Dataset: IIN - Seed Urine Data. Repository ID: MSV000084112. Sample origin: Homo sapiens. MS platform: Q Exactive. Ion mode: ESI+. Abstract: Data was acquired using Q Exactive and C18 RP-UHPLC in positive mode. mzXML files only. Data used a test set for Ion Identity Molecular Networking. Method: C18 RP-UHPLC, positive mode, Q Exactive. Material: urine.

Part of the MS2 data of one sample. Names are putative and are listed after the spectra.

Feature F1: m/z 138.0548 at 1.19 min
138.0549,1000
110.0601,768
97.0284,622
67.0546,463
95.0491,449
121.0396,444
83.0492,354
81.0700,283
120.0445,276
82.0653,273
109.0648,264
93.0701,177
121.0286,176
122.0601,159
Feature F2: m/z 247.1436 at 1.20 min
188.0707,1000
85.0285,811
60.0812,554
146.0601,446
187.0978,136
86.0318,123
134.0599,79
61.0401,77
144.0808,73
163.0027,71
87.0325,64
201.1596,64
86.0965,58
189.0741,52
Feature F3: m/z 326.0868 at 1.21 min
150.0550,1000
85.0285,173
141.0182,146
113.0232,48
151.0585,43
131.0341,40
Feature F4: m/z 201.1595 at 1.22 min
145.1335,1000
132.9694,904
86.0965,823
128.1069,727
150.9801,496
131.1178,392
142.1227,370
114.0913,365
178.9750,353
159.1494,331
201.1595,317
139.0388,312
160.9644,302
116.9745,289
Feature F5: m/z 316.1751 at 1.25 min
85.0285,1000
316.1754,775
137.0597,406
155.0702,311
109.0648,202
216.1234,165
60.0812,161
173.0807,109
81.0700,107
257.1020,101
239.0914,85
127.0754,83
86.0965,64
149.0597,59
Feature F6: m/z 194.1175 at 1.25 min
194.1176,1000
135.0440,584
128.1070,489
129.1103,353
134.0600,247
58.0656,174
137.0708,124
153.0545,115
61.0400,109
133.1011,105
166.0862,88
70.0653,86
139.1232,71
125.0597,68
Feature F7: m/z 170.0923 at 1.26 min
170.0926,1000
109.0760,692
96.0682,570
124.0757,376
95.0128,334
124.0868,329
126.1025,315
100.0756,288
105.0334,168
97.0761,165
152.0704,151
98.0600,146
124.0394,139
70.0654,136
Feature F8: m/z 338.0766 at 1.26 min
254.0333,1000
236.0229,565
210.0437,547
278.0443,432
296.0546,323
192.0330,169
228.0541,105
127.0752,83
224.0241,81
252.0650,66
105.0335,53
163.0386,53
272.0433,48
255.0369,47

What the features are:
F1 (138.0548): Peaks explained: 120.0445 C7H6NO+, 110.0601 C6H8NO+, 97.0284 C5H5O2+, 95.0491 C6H7O+, 83.0492 C5H7O+, 67.0546 C5H7+. Ion formula C7H8NO2+; adduct and structure open.
F2 (247.1436): The precursor loses C3H9N (trimethylamine) to 188.0707. Characteristic ions: 60.0812 protonated trimethylamine. C14H18N2O2, [M+H]+: Hypaphorine or an isomer (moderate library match). C[N+](C)(C)C(Cc1c[nH]c2ccccc12)C(=O)[O-]
F3 (326.0868): Fragments: 150.0550 C8H8NO2+, 141.0182 C6H5O4+, 85.0285 C4H5O2+. Likely formula C14H15NO8 ([M+H]+, ion C14H16NO8+). Likely class: Organooxygen compounds.
F4 (201.1595): Likely formula C10H20N2O2 ([M+H]+, ion C10H21N2O2+). Likely class: Carboxylic acids and derivatives.
F5 (316.1751): Level 3: CAR 8:2;O2 | C15H25NO6 | [M+H]+.
F6 (194.1175): Ion formula C11H16NO2+; adduct and structure open.
F7 (170.0923): Peaks explained: 109.0760 C6H9N2+, 95.0128 C5H3O2+. Likely formula C7H11N3O2 ([M+H]+, ion C7H12N3O2+).
Candidates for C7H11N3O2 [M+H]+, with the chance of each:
3-methylhistidine, Cn1cncc1CC(N)C(=O)O (0.43)
1-Methyl-L-histidine, Cn1cnc(CC(N)C(=O)O)c1 (0.11)
other (0.46)
F8 (338.0766): Unknown.
